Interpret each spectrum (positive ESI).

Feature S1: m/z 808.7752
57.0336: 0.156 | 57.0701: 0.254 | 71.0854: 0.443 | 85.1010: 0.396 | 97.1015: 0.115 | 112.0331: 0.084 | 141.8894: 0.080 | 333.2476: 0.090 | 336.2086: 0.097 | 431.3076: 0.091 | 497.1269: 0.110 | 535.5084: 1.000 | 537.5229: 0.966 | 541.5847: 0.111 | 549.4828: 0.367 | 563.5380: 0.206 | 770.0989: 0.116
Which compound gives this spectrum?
Likely formula C51H98O5 ([M+NH4]+, ion C51H102NO5+). Likely class: Glycerolipids. Estimated probability 0.94.
Peak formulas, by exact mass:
  57.0336 = C3H5O+
  57.0701 = C4H9+
  71.0854 = C5H11+
  85.1010 = C6H13+
  97.1015 = C7H13+
  535.5084 = C35H67O3+
  537.5229 = C35H69O3+
  563.5380 = C37H71O3+

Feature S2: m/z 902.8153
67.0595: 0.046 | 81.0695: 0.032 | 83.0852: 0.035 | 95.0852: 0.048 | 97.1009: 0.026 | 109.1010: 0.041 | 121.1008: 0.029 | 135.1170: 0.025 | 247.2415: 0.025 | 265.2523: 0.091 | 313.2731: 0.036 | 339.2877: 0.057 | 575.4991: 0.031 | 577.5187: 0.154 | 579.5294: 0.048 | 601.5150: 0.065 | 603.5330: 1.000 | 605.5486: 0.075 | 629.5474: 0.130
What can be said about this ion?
triacylglycerol; TG 54:3; C57H104O6; [M+NH4]+.
Peak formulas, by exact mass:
  95.0852 = C7H11+
  109.1010 = C8H13+
  265.2523 = C18H33O+
  339.2877 = C21H39O3+
  577.5187 = C37H69O4+
  601.5150 = C39H69O4+
  603.5330 = C39H71O4+
  605.5486 = C39H73O4+
  629.5474 = C41H73O4+

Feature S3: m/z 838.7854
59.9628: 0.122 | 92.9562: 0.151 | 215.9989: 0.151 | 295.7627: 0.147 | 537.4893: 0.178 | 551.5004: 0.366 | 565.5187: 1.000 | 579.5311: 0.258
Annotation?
Lipid: TG 49:0 (C52H100O6, [M+NH4]+).
Peak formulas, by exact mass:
  551.5004 = C35H67O4+
  565.5187 = C36H69O4+
  579.5311 = C37H71O4+

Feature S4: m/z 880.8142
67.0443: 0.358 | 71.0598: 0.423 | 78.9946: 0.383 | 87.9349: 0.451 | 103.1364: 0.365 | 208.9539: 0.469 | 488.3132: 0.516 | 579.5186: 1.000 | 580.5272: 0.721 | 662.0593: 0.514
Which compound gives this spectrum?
Unassigned.

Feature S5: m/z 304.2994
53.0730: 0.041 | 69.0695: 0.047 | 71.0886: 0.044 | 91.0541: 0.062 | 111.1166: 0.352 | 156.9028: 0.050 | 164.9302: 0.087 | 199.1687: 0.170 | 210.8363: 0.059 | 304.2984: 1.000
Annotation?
Ion formula C21H38N+; adduct and structure open. Estimated probability 0.97.
Peak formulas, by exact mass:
  69.0695 = C5H9+
  91.0541 = C7H7+
  111.1166 = C8H15+
  304.2984 = precursor

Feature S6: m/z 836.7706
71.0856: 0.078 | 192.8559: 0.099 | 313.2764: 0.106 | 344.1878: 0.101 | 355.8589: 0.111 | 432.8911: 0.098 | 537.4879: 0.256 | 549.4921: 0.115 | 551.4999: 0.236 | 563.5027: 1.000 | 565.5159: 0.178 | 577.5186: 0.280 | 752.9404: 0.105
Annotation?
Level 3: TG 49:1 | C52H98O6 | [M+NH4]+.
Peak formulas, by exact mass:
  71.0856 = C5H11+
  313.2764 = C22H35N+•
  537.4879 = C34H65O4+
  551.4999 = C35H67O4+
  563.5027 = C36H67O4+
  565.5159 = C36H69O4+
  577.5186 = C37H69O4+

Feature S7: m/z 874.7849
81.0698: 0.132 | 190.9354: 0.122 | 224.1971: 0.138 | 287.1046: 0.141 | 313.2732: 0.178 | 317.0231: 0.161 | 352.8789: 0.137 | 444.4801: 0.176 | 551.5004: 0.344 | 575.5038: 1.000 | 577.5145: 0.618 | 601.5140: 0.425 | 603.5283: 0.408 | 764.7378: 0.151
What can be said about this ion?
Lipid: TG 52:3 (C55H100O6, [M+NH4]+).
Peak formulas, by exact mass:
  81.0698 = C6H9+
  313.2732 = C19H37O3+
  551.5004 = C35H67O4+
  575.5038 = C37H67O4+
  577.5145 = C37H69O4+
  764.7378 = C53H96O2+•

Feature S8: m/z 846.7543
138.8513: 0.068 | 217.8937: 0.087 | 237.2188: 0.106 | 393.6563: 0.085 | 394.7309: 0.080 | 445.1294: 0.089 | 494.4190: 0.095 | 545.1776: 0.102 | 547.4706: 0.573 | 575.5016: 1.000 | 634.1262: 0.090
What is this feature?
Lipid: TG 50:3 (C53H96O6, [M+NH4]+).
Peak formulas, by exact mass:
  494.4190 = C30H56NO4+
  547.4706 = C35H63O4+
  575.5016 = C37H67O4+

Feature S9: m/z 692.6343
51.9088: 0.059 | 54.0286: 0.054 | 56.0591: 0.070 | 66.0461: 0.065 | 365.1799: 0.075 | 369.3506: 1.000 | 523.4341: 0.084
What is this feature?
[M+NH4]+ of CE 20:3, C47H78O2 (rule-based lipid annotation).
Peak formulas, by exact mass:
  369.3506 = C27H45+

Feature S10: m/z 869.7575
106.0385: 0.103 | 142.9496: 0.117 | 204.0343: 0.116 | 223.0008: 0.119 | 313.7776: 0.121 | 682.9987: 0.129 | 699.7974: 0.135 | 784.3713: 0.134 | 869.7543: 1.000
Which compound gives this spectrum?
No confident match or formula.

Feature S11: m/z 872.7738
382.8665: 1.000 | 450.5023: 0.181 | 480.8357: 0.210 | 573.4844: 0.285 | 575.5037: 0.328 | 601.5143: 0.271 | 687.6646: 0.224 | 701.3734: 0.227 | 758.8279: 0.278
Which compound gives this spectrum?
Level 3: TG 52:4 | C55H98O6 | [M+NH4]+.
Peak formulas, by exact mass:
  450.5023 = C31H64N+
  573.4844 = C37H65O4+
  575.5037 = C37H67O4+
  687.6646 = C46H87O3+

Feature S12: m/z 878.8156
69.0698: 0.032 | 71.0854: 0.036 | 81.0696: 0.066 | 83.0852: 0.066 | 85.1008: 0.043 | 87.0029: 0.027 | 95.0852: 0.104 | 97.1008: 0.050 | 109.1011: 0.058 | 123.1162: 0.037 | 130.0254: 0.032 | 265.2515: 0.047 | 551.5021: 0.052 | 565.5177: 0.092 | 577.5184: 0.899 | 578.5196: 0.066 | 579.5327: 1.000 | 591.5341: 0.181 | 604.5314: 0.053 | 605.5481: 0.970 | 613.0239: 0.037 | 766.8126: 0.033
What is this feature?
[M+NH4]+ of TG 52:1, C55H104O6 (rule-based lipid annotation).
Peak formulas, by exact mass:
  81.0696 = C6H9+
  83.0852 = C6H11+
  85.1008 = C6H13+
  95.0852 = C7H11+
  97.1008 = C7H13+
  109.1011 = C8H13+
  265.2515 = C18H33O+
  551.5021 = C35H67O4+
  565.5177 = C36H69O4+
  577.5184 = C37H69O4+
  579.5327 = C37H71O4+
  591.5341 = C38H71O4+
  605.5481 = C39H73O4+

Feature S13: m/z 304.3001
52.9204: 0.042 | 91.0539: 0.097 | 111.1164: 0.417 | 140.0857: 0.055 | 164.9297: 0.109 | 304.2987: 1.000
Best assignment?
Ion formula C21H38N+; adduct and structure open. Estimated probability 0.98.
Peak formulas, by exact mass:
  91.0539 = C7H7+
  111.1164 = C8H15+
  304.2987 = precursor

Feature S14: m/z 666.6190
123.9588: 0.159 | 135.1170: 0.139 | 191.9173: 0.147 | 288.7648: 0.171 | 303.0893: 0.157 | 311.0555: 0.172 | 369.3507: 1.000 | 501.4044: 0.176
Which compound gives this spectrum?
CE 18:2, C45H76O2, [M+NH4]+; cholesteryl ester by its class-specific fragments. Double-bond position and branching are not determined.
Peak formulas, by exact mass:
  135.1170 = C10H15+
  369.3507 = C27H45+

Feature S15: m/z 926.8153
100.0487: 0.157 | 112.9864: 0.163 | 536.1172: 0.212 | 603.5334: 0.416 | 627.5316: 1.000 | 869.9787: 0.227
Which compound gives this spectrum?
Level 3: TG 56:5 | C59H104O6 | [M+NH4]+.
Peak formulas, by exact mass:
  112.9864 = C4HO4+
  603.5334 = C39H71O4+
  627.5316 = C41H71O4+

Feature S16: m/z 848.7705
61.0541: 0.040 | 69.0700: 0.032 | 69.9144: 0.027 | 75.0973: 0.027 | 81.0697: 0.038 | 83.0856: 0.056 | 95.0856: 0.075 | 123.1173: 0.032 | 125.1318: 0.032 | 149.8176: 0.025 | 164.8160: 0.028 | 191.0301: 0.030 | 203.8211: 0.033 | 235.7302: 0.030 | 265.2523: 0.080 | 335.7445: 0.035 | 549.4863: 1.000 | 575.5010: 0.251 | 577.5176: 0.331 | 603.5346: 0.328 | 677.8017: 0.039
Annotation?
Lipid: TG 50:2 (C53H98O6, [M+NH4]+).
Peak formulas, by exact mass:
  83.0856 = C6H11+
  95.0856 = C7H11+
  265.2523 = C18H33O+
  549.4863 = C35H65O4+
  575.5010 = C37H67O4+
  577.5176 = C37H69O4+
  603.5346 = C39H71O4+

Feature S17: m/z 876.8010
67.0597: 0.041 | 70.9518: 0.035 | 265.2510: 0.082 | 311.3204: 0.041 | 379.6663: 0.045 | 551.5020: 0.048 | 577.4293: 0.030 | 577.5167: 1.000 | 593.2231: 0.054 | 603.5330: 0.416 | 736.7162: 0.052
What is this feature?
[M+NH4]+ of TG 52:2, C55H102O6 (rule-based lipid annotation).
Peak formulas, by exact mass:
  265.2510 = C18H33O+
  551.5020 = C35H67O4+
  577.5167 = C37H69O4+
  603.5330 = C39H71O4+
  736.7162 = C47H94NO4+

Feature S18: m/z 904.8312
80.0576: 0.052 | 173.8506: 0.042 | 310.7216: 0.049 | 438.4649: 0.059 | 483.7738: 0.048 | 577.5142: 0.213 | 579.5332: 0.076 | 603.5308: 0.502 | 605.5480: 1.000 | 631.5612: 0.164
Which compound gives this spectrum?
[M+NH4]+ of TG 54:2, C57H106O6 (rule-based lipid annotation).
Peak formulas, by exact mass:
  438.4649 = C29H60NO+
  579.5332 = C37H71O4+
  603.5308 = C39H71O4+
  605.5480 = C39H73O4+
  631.5612 = C41H75O4+

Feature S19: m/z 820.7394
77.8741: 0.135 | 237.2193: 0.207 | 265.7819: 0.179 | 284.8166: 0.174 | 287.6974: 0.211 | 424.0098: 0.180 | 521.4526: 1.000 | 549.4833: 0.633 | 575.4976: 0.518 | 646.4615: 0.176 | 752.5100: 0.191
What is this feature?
triacylglycerol; TG 48:2; C51H94O6; [M+NH4]+. Sum composition; the individual chains are not resolved.
Peak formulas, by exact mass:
  521.4526 = C33H61O4+

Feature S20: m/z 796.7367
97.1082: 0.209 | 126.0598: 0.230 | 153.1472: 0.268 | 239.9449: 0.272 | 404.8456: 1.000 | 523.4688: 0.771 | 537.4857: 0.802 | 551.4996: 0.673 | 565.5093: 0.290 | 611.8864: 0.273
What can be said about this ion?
Level 3: TG 46:0 | C49H94O6 | [M+NH4]+.
Peak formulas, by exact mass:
  523.4688 = C33H63O4+
  537.4857 = C34H65O4+
  551.4996 = C35H67O4+

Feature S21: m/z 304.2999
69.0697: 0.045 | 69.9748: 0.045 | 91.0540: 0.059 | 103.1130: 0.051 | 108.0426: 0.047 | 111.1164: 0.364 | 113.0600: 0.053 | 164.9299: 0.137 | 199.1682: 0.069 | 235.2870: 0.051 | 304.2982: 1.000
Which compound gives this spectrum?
Ion formula C21H38N+; adduct and structure open. Estimated probability 0.97.
Peak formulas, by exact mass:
  69.0697 = C5H9+
  91.0540 = C7H7+
  111.1164 = C8H15+
  304.2982 = precursor

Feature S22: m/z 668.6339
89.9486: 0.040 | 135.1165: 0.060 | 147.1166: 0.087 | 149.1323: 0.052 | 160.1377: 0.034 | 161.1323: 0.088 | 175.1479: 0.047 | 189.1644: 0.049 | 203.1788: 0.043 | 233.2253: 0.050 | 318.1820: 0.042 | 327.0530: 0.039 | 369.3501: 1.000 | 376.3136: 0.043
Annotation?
Fragments are those of a cholesteryl ester. Mass fits CE 18:1, C45H78O2, as [M+NH4]+. Double-bond position and branching are not determined.
Peak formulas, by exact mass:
  135.1165 = C10H15+
  147.1166 = C11H15+
  149.1323 = C11H17+
  161.1323 = C12H17+
  175.1479 = C13H19+
  203.1788 = C15H23+
  233.2253 = C17H29+
  369.3501 = C27H45+

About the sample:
Source: Homo sapiens
Mass spectrometer: Thermo Q Exactive Orbitrap
Material: prostate cancer cells
Extract: butanol-methanol 1:1
Strain: CWR22res
Genotype: empty vector control
Sample metadata: condition: CWR22res_EV; chromatography: Reversed phase; Acquity CSH C18 (100 x 2.1mm, 1.7um)
Dataset: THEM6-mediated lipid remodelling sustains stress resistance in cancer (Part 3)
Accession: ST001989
